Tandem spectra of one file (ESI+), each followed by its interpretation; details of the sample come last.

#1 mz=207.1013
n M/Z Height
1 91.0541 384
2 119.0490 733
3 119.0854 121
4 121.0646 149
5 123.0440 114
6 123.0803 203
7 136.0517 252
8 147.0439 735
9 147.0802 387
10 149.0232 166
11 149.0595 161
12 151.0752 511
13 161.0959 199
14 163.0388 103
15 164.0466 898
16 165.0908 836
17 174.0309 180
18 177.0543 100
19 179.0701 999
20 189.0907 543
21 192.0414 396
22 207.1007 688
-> Ion formula C12H15O3+; adduct and structure open. Estimated probability 0.99. RT 4.2 min.
Peaks:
91.0541 C7H7+
119.0490 C8H7O+ loss of C4H8O2
119.0854 C9H11+ loss of C3H4O3
121.0646 C8H9O+ loss of C4H6O2
123.0440 C7H7O2+ loss of C5H8O
123.0803 C8H11O+ loss of C4H4O2
136.0517 C8H8O2+•
147.0439 C9H7O2+ loss of C3H8O
147.0802 C10H11O+ loss of C2H4O2
149.0232 C8H5O3+ loss of C4H10
149.0595 C9H9O2+ loss of C3H6O
151.0752 C9H11O2+ loss of C3H4O
161.0959 C11H13O+ loss of CH2O2
163.0388 C9H7O3+ loss of C3H8
164.0466 C9H8O3+•
165.0908 C10H13O2+ loss of C2H2O
177.0543 C10H9O3+ loss of C2H6
179.0701 C10H11O3+ loss of C2H4
189.0907 C12H13O2+ loss of H2O
207.1007 precursor

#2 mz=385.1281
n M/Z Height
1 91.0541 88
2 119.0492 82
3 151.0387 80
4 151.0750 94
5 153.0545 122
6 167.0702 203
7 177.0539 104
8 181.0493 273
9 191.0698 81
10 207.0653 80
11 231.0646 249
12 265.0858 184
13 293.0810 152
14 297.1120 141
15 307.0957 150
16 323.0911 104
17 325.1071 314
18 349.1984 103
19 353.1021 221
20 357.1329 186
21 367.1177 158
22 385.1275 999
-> Ion formula C21H21O7+; adduct and structure open. Estimated probability 1.00. RT 4.5 min.
Peaks:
91.0541 C7H7+
119.0492 C8H7O+
151.0387 C8H7O3+
151.0750 C9H11O2+
153.0545 C8H9O3+
167.0702 C9H11O3+
177.0539 C10H9O3+
181.0493 C9H9O4+
191.0698 C11H11O3+
207.0653 C11H11O4+
231.0646 C13H11O4+
265.0858 C17H13O3+
293.0810 C18H13O4+ loss of C3H8O3
297.1120 C18H17O4+ loss of C3H4O3
307.0957 C19H15O4+ loss of C2H6O3
323.0911 C19H15O5+ loss of C2H6O2
325.1071 C19H17O5+ loss of C2H4O2
353.1021 C20H17O6+ loss of CH4O
357.1329 C20H21O6+ loss of CO
367.1177 C21H19O6+ loss of H2O
385.1275 precursor

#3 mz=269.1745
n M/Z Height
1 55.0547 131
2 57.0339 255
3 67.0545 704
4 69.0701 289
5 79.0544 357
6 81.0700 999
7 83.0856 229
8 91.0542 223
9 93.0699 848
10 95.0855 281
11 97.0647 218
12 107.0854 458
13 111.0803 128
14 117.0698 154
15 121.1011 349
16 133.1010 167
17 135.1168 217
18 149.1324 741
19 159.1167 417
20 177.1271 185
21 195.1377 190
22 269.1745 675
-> Ion formula C15H25O4+; adduct and structure open. Estimated probability 1.00. RT 4.3 min.
Peaks:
55.0547 C4H7+
57.0339 C3H5O+
67.0545 C5H7+
69.0701 C5H9+
79.0544 C6H7+
81.0700 C6H9+
83.0856 C6H11+
91.0542 C7H7+
93.0699 C7H9+
95.0855 C7H11+
97.0647 C6H9O+
107.0854 C8H11+
111.0803 C7H11O+
117.0698 C9H9+
121.1011 C9H13+
133.1010 C10H13+
135.1168 C10H15+
149.1324 C11H17+
159.1167 C12H15+
177.1271 C12H17O+ loss of C3H8O3
195.1377 C12H19O2+ loss of C3H6O2
269.1745 precursor

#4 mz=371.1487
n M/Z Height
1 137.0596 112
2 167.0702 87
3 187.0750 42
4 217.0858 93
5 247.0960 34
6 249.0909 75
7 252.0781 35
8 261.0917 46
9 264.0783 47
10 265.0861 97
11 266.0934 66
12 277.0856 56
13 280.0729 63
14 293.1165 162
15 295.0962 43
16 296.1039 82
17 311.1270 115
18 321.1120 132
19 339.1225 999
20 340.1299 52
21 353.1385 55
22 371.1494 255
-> Ion formula C21H23O6+; adduct and structure open. Estimated probability 0.99. RT 4.1 min.
Peaks:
137.0596 C8H9O2+
167.0702 C9H11O3+
187.0750 C12H11O2+
217.0858 C13H13O3+
249.0909 C17H13O2+
261.0917 C18H13O2+
265.0861 C17H13O3+
277.0856 C18H13O3+ loss of C3H10O3
293.1165 C19H17O3+ loss of C2H6O3
295.0962 C18H15O4+ loss of C3H8O2
311.1270 C19H19O4+ loss of C2H4O2
321.1120 C20H17O4+ loss of CH6O2
339.1225 C20H19O5+ loss of CH4O
353.1385 C21H21O5+ loss of H2O
371.1494 precursor

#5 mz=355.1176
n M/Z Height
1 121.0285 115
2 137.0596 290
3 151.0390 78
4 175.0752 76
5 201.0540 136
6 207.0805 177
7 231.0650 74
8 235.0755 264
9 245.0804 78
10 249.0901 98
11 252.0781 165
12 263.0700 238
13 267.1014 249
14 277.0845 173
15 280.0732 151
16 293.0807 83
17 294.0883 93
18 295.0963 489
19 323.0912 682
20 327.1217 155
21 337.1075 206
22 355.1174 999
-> Ion formula C20H19O6+; adduct and structure open. Estimated probability 1.00. RT 4.4 min.
Peaks:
121.0285 C7H5O2+
137.0596 C8H9O2+
151.0390 C8H7O3+
175.0752 C11H11O2+
201.0540 C12H9O3+
207.0805 C15H11O+
231.0650 C13H11O4+
235.0755 C16H11O2+
245.0804 C14H13O4+
249.0901 C17H13O2+
252.0781 C16H12O3+•
263.0700 C17H11O3+ loss of C3H8O3
267.1014 C17H15O3+ loss of C3H4O3
280.0732 C17H12O4+•
293.0807 C18H13O4+ loss of C2H6O2
294.0883 C18H14O4+•
295.0963 C18H15O4+ loss of C2H4O2
323.0912 C19H15O5+ loss of CH4O
327.1217 C19H19O5+ loss of CO
337.1075 C20H17O5+ loss of H2O
355.1174 precursor

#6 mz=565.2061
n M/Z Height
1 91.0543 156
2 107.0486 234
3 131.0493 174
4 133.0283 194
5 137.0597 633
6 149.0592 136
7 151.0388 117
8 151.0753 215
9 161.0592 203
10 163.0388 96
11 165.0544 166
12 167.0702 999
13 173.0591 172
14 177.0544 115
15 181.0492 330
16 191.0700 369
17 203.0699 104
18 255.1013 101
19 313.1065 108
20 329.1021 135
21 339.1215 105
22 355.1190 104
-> Ion formula C31H33O10+; adduct and structure open. Estimated probability 0.93. RT 4.5 min.
Peaks:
91.0543 C7H7+
107.0486 C7H7O+
131.0493 C9H7O+
133.0283 C8H5O2+
137.0597 C8H9O2+
149.0592 C9H9O2+
151.0388 C8H7O3+
151.0753 C9H11O2+
161.0592 C10H9O2+
163.0388 C9H7O3+
165.0544 C9H9O3+
167.0702 C9H11O3+
173.0591 C11H9O2+
177.0544 C10H9O3+
181.0492 C9H9O4+
191.0700 C11H11O3+
203.0699 C12H11O3+
255.1013 C16H15O3+
313.1065 C18H17O5+
329.1021 C18H17O6+
339.1215 C20H19O5+

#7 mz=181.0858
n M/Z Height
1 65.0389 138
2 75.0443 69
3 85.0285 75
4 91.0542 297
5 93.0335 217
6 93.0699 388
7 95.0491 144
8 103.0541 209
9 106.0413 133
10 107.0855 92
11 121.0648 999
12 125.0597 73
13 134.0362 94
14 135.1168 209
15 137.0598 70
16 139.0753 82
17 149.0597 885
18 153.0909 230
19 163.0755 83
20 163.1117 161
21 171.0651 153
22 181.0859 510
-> Ion formula C10H13O3+; adduct and structure open. Estimated probability 1.00. RT 4.4 min.
Peaks:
65.0389 C5H5+
75.0443 C3H7O2+
85.0285 C4H5O2+ loss of C6H8O
91.0542 C7H7+ loss of C3H6O3
93.0335 C6H5O+ loss of C4H8O2
93.0699 C7H9+ loss of C3H4O3
95.0491 C6H7O+ loss of C4H6O2
103.0541 C8H7+ loss of C2H6O3
106.0413 C7H6O+•
107.0855 C8H11+ loss of C2H2O3
121.0648 C8H9O+ loss of C2H4O2
125.0597 C7H9O2+ loss of C3H4O
137.0598 C8H9O2+ loss of C2H4O
139.0753 C8H11O2+ loss of C2H2O
149.0597 C9H9O2+ loss of CH4O
153.0909 C9H13O2+ loss of CO
163.0755 C10H11O2+ loss of H2O
181.0859 precursor

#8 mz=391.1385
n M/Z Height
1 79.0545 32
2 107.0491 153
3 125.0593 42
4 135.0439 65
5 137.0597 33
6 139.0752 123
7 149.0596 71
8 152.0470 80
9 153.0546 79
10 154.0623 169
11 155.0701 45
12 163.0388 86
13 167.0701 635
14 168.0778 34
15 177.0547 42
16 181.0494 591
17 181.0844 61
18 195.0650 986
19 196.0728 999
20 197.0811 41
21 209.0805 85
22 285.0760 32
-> Ion formula C20H23O8+; adduct and structure open. Likely class: Organooxygen compounds. Estimated probability 0.98. RT 4.3 min.
Peaks:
107.0491 C7H7O+
125.0593 C7H9O2+
135.0439 C8H7O2+
139.0752 C8H11O2+
149.0596 C9H9O2+
153.0546 C8H9O3+
154.0623 C8H10O3+•
155.0701 C8H11O3+
163.0388 C9H7O3+
167.0701 C9H11O3+
177.0547 C10H9O3+
181.0494 C9H9O4+
195.0650 C10H11O4+
196.0728 C10H12O4+•
197.0811 C10H13O4+
209.0805 C11H13O4+

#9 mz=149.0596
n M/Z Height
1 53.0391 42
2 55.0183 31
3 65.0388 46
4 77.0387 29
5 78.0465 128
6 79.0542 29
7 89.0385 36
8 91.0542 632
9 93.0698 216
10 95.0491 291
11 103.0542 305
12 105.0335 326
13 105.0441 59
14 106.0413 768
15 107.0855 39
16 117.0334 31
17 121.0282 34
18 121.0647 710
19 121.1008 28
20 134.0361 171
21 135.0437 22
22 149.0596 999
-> Ion formula C9H9O2+; adduct and structure open. Estimated probability 1.00. RT 4.1 min.
Peaks:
53.0391 C4H5+ loss of C5H4O2
65.0388 C5H5+ loss of C4H4O2
78.0465 C6H6+•
89.0385 C7H5+ loss of C2H4O2
91.0542 C7H7+ loss of C2H2O2
93.0698 C7H9+ loss of C2O2
95.0491 C6H7O+ loss of C3H2O
103.0542 C8H7+ loss of CH2O2
105.0335 C7H5O+ loss of C2H4O
106.0413 C7H6O+•
117.0334 C8H5O+ loss of CH4O
121.0282 C7H5O2+ loss of C2H4
121.0647 C8H9O+ loss of CO
134.0361 C8H6O2+•
149.0596 precursor

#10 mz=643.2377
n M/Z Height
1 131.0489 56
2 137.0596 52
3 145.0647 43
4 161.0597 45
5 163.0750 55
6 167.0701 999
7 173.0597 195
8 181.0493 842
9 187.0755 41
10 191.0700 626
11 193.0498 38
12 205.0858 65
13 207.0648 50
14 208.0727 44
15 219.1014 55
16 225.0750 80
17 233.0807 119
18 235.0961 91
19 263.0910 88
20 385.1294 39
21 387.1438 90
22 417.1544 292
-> Likely formula C33H38O13 ([M+H]+, ion C33H39O13+). Likely class: Furanoid lignans. Estimated probability 0.88. RT 4.3 min.
Peaks:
131.0489 C9H7O+
137.0596 C8H9O2+
145.0647 C10H9O+
161.0597 C10H9O2+
163.0750 C10H11O2+
167.0701 C9H11O3+
173.0597 C11H9O2+
181.0493 C9H9O4+
187.0755 C12H11O2+
191.0700 C11H11O3+
205.0858 C12H13O3+
207.0648 C11H11O4+
219.1014 C13H15O3+
225.0750 C11H13O5+
233.0807 C13H13O4+
235.0961 C13H15O4+
263.0910 C14H15O5+
387.1438 C21H23O7+
417.1544 C22H25O8+

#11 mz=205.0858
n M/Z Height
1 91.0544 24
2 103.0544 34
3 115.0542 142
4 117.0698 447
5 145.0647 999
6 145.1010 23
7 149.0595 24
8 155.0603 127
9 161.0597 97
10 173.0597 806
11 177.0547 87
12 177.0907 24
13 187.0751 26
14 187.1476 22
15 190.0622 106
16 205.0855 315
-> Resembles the [M+H-H2O]+ spectrum of Sinapyl alcohol (COc1cc(C=CCO)cc(OC)c1O, m/z 193.0859); the precursor differs by +C. 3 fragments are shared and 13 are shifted. Ion formula C12H13O3+. The formula is firmer than the structure. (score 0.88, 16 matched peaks). RT 4.2 min.
Peaks:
91.0544 C7H7+
103.0544 C8H7+
115.0542 C9H7+ loss of C3H6O3
117.0698 C9H9+ loss of C3H4O3
145.0647 C10H9O+ loss of C2H4O2
149.0595 C9H9O2+ loss of C3H4O
161.0597 C10H9O2+ loss of C2H4O
173.0597 C11H9O2+ loss of CH4O
177.0547 C10H9O3+ loss of C2H4
177.0907 C11H13O2+ loss of CO
190.0622 C11H10O3+•
205.0855 precursor

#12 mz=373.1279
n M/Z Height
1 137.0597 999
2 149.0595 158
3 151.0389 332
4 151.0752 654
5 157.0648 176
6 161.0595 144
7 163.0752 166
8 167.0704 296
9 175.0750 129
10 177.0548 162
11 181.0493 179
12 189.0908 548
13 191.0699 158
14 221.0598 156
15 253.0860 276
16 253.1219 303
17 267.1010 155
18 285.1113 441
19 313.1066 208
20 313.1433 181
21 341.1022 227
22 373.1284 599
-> Best ion formula, uncertain: C20H21O7+. Estimated probability 0.81. RT 4.5 min.
Peaks:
137.0597 C8H9O2+
149.0595 C9H9O2+
151.0389 C8H7O3+
151.0752 C9H11O2+
157.0648 C11H9O+
161.0595 C10H9O2+
163.0752 C10H11O2+
167.0704 C9H11O3+
175.0750 C11H11O2+
177.0548 C10H9O3+
181.0493 C9H9O4+
189.0908 C12H13O2+
191.0699 C11H11O3+
221.0598 C15H9O2+
253.0860 C16H13O3+
253.1219 C17H17O2+
267.1010 C17H15O3+
285.1113 C17H17O4+ loss of C3H4O3
313.1066 C18H17O5+ loss of C2H4O2
341.1022 C19H17O6+ loss of CH4O
373.1284 precursor

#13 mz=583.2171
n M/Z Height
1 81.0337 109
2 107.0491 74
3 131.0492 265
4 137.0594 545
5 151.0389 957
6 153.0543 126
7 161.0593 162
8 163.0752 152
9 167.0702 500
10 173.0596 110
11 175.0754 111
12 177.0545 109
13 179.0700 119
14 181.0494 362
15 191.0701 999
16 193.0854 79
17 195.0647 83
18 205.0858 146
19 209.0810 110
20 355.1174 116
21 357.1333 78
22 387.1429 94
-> Ion formula C31H35O11+; adduct and structure open. Estimated probability 0.98. RT 4.4 min.
Peaks:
81.0337 C5H5O+
107.0491 C7H7O+
131.0492 C9H7O+
137.0594 C8H9O2+
151.0389 C8H7O3+
153.0543 C8H9O3+
161.0593 C10H9O2+
163.0752 C10H11O2+
167.0702 C9H11O3+
173.0596 C11H9O2+
175.0754 C11H11O2+
177.0545 C10H9O3+
179.0700 C10H11O3+
181.0494 C9H9O4+
191.0701 C11H11O3+
193.0854 C11H13O3+
195.0647 C10H11O4+
205.0858 C12H13O3+
209.0810 C11H13O4+
355.1174 C20H19O6+
357.1333 C20H21O6+
387.1429 C21H23O7+

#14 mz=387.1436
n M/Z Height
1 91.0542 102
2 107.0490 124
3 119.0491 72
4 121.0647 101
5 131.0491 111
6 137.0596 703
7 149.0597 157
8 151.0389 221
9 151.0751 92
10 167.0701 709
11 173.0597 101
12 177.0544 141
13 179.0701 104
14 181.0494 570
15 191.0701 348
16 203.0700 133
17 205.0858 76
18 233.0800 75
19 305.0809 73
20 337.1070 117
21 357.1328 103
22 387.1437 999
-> Ion formula C21H23O7+; adduct and structure open. Estimated probability 1.00. RT 4.2 min.
Peaks:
91.0542 C7H7+
107.0490 C7H7O+
119.0491 C8H7O+
121.0647 C8H9O+
131.0491 C9H7O+
137.0596 C8H9O2+
149.0597 C9H9O2+
151.0389 C8H7O3+
151.0751 C9H11O2+
167.0701 C9H11O3+
173.0597 C11H9O2+
177.0544 C10H9O3+
179.0701 C10H11O3+
181.0494 C9H9O4+
191.0701 C11H11O3+
203.0700 C12H11O3+
205.0858 C12H13O3+
233.0800 C13H13O4+
305.0809 C19H13O4+ loss of C2H10O3
337.1070 C20H17O5+ loss of CH6O2
357.1328 C20H21O6+ loss of CH2O
387.1437 precursor

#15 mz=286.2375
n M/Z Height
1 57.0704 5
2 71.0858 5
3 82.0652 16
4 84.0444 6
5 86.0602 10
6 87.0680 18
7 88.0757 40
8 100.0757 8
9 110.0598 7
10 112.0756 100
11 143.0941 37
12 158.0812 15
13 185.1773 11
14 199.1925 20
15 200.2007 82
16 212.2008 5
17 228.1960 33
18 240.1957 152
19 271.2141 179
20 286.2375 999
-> Best ion formula, uncertain: C16H32NO3+. Estimated probability 0.75. RT 4.5 min.
Peaks:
82.0652 C5H8N+
86.0602 C4H8NO+
88.0757 C4H10NO+
100.0757 C5H10NO+
112.0756 C6H10NO+
158.0812 C7H12NO3+
200.2007 C12H26NO+ loss of C4H6O2
228.1960 C13H26NO2+ loss of C3H6O
240.1957 C14H26NO2+ loss of C2H6O
286.2375 precursor

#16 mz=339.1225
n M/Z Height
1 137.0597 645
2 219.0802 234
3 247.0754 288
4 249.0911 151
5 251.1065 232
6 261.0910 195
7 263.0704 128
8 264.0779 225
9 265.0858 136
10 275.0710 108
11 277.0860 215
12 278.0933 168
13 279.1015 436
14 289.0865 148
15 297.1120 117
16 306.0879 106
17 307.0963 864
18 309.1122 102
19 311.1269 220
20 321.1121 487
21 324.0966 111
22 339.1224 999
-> Ion formula C20H19O5+; adduct and structure open. Estimated probability 1.00. RT 4.2 min.
Peaks:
137.0597 C8H9O2+
219.0802 C16H11O+
247.0754 C17H11O2+ loss of C3H8O3
249.0911 C17H13O2+ loss of C3H6O3
251.1065 C17H15O2+ loss of C3H4O3
261.0910 C18H13O2+ loss of C2H6O3
263.0704 C17H11O3+ loss of C3H8O2
264.0779 C17H12O3+•
265.0858 C17H13O3+ loss of C3H6O2
275.0710 C18H11O3+ loss of C2H8O2
277.0860 C18H13O3+ loss of C2H6O2
278.0933 C18H14O3+•
279.1015 C18H15O3+ loss of C2H4O2
289.0865 C19H13O3+ loss of CH6O2
297.1120 C18H17O4+ loss of C2H2O
306.0879 C19H14O4+•
307.0963 C19H15O4+ loss of CH4O
309.1122 C19H17O4+ loss of CH2O
311.1269 C19H19O4+ loss of CO
321.1121 C20H17O4+ loss of H2O
339.1224 precursor

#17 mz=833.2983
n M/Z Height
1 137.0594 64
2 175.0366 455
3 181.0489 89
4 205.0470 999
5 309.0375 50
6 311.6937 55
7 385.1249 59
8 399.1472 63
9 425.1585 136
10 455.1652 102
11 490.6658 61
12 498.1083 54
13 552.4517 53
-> Unknown. RT 4.1 min.

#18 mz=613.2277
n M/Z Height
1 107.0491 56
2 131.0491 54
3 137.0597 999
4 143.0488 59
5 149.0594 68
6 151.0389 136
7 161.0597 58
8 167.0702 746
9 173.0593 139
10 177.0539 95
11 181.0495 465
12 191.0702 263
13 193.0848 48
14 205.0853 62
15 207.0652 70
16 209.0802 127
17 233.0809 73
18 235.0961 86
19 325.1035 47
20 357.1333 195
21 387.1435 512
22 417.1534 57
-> Likely formula C32H36O12 ([M+H]+, ion C32H37O12+). Likely class: Furanoid lignans. Estimated probability 0.78. RT 4.2 min.
Peaks:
107.0491 C7H7O+
131.0491 C9H7O+
137.0597 C8H9O2+
143.0488 C10H7O+
149.0594 C9H9O2+
151.0389 C8H7O3+
161.0597 C10H9O2+
167.0702 C9H11O3+
173.0593 C11H9O2+
177.0539 C10H9O3+
181.0495 C9H9O4+
191.0702 C11H11O3+
205.0853 C12H13O3+
207.0652 C11H11O4+
209.0802 C11H13O4+
233.0809 C13H13O4+
235.0961 C13H15O4+
357.1333 C20H21O6+
387.1435 C21H23O7+
417.1534 C22H25O8+

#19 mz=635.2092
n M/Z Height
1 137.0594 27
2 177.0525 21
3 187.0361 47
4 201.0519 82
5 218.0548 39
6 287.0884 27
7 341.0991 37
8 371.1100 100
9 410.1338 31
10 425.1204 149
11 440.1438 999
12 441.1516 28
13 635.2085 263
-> Likely formula C32H36O12 ([M+Na]+, ion C32H36NaO12+). Likely class: Furanoid lignans. Estimated probability 0.96. RT 4.3 min.
Peaks:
187.0361 C9H8NaO3+
201.0519 C10H10NaO3+
371.1100 C18H20NaO7+
425.1204 C21H22NaO8+
440.1438 C22H25NaO8+•
635.2085 precursor
Ranked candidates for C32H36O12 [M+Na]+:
COc1cc(C(=O)C(CO)Oc2c(OC)cc(C3OCC4C(c5cc(OC)c(O)c(OC)c5)OCC34)cc2OC)ccc1O (in silico): 0.16
not listed: 0.84

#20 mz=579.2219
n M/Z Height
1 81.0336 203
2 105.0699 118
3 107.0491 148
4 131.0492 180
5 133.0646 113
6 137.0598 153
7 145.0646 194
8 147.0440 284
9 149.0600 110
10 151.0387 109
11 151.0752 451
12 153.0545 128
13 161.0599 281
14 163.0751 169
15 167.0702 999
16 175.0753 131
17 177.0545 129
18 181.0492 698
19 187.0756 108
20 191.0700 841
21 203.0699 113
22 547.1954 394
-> Ion formula C32H35O10+; adduct and structure open. Estimated probability 0.94. RT 4.2 min.
Peaks:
81.0336 C5H5O+
105.0699 C8H9+
107.0491 C7H7O+
131.0492 C9H7O+
133.0646 C9H9O+
137.0598 C8H9O2+
145.0646 C10H9O+
147.0440 C9H7O2+
149.0600 C9H9O2+
151.0387 C8H7O3+
151.0752 C9H11O2+
153.0545 C8H9O3+
161.0599 C10H9O2+
163.0751 C10H11O2+
167.0702 C9H11O3+
175.0753 C11H11O2+
177.0545 C10H9O3+
181.0492 C9H9O4+
187.0756 C12H11O2+
191.0700 C11H11O3+
203.0699 C12H11O3+
547.1954 C31H31O9+ loss of CH4O

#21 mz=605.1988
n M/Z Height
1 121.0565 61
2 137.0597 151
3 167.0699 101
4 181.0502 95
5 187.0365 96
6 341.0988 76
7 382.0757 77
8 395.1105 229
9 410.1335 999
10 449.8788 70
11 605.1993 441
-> Likely formula C31H34O11 ([M+Na]+, ion C31H34NaO11+). Estimated probability 0.93. RT 4.4 min.
Peaks:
137.0597 C8H9O2+
167.0699 C9H11O3+
181.0502 C9H9O4+
187.0365 C9H8NaO3+
341.0988 C17H18NaO6+
395.1105 C20H20NaO7+
410.1335 C21H23NaO7+•
605.1993 precursor

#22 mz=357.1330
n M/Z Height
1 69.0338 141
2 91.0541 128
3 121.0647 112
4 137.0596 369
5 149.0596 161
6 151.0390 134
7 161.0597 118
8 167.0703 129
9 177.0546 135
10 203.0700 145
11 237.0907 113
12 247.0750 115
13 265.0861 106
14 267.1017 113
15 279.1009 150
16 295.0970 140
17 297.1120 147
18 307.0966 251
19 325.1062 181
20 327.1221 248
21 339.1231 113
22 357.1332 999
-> Ion formula C20H21O6+; adduct and structure open. Estimated probability 1.00. RT 4.2 min.
Peaks:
69.0338 C4H5O+
91.0541 C7H7+
121.0647 C8H9O+
137.0596 C8H9O2+
149.0596 C9H9O2+
151.0390 C8H7O3+
161.0597 C10H9O2+
167.0703 C9H11O3+
177.0546 C10H9O3+
203.0700 C12H11O3+
237.0907 C16H13O2+
247.0750 C17H11O2+
265.0861 C17H13O3+ loss of C3H8O3
267.1017 C17H15O3+ loss of C3H6O3
279.1009 C18H15O3+ loss of C2H6O3
295.0970 C18H15O4+ loss of C2H6O2
297.1120 C18H17O4+ loss of C2H4O2
307.0966 C19H15O4+ loss of CH6O2
325.1062 C19H17O5+ loss of CH4O
327.1221 C19H19O5+ loss of CH2O
339.1231 C20H19O5+ loss of H2O
357.1332 precursor

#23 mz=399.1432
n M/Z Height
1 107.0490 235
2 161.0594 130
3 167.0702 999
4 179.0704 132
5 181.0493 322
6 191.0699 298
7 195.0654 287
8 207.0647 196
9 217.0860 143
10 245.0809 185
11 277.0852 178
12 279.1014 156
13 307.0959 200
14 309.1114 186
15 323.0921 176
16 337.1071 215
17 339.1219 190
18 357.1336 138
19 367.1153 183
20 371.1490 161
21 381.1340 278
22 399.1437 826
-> Best ion formula, uncertain: C22H23O7+. Estimated probability 0.80. RT 4.4 min.
Peaks:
107.0490 C7H7O+
161.0594 C10H9O2+
167.0702 C9H11O3+
179.0704 C10H11O3+
181.0493 C9H9O4+
191.0699 C11H11O3+
195.0654 C10H11O4+
207.0647 C11H11O4+
217.0860 C13H13O3+
245.0809 C14H13O4+
277.0852 C18H13O3+
279.1014 C18H15O3+
307.0959 C19H15O4+ loss of C3H8O3
309.1114 C19H17O4+ loss of C3H6O3
323.0921 C19H15O5+ loss of C3H8O2
337.1071 C20H17O5+ loss of C2H6O2
339.1219 C20H19O5+ loss of C2H4O2
357.1336 C20H21O6+ loss of C2H2O
371.1490 C21H23O6+ loss of CO
381.1340 C22H21O6+ loss of H2O
399.1437 precursor

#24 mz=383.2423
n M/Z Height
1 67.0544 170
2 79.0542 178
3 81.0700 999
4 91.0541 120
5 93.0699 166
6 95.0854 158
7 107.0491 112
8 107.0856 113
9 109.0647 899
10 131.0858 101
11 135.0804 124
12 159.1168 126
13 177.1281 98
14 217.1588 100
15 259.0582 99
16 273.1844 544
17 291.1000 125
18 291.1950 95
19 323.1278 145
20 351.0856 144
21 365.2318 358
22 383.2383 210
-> Ion formula C21H35O6+; adduct and structure open. Estimated probability 0.99. RT 4.3 min.
Peaks:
67.0544 C5H7+
79.0542 C6H7+
81.0700 C6H9+
91.0541 C7H7+
93.0699 C7H9+
95.0854 C7H11+
107.0491 C7H7O+
107.0856 C8H11+
109.0647 C7H9O+
131.0858 C10H11+
135.0804 C9H11O+
159.1168 C12H15+
177.1281 C12H17O+
217.1588 C15H21O+
273.1844 C18H25O2+
291.1950 C18H27O3+ loss of C3H8O3
365.2318 C21H33O5+ loss of H2O
383.2383 precursor

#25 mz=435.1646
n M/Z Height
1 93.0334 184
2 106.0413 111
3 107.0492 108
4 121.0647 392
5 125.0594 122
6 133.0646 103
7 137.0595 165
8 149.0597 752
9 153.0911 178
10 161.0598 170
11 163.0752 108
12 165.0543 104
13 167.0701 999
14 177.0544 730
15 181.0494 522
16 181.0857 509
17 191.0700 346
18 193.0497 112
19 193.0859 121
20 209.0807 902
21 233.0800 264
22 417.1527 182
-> Likely formula C22H26O9 ([M+H]+, ion C22H27O9+). Estimated probability 0.77. RT 4.2 min.
Peaks:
93.0334 C6H5O+
106.0413 C7H6O+•
107.0492 C7H7O+
121.0647 C8H9O+
125.0594 C7H9O2+
133.0646 C9H9O+
137.0595 C8H9O2+
149.0597 C9H9O2+
153.0911 C9H13O2+
161.0598 C10H9O2+
163.0752 C10H11O2+
165.0543 C9H9O3+
167.0701 C9H11O3+
177.0544 C10H9O3+
181.0494 C9H9O4+
181.0857 C10H13O3+
191.0700 C11H11O3+
193.0497 C10H9O4+
193.0859 C11H13O3+
209.0807 C11H13O4+
233.0800 C13H13O4+

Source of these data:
Source given for the study: environmental samples
Mass spectrometer: Q Exactive
Preparation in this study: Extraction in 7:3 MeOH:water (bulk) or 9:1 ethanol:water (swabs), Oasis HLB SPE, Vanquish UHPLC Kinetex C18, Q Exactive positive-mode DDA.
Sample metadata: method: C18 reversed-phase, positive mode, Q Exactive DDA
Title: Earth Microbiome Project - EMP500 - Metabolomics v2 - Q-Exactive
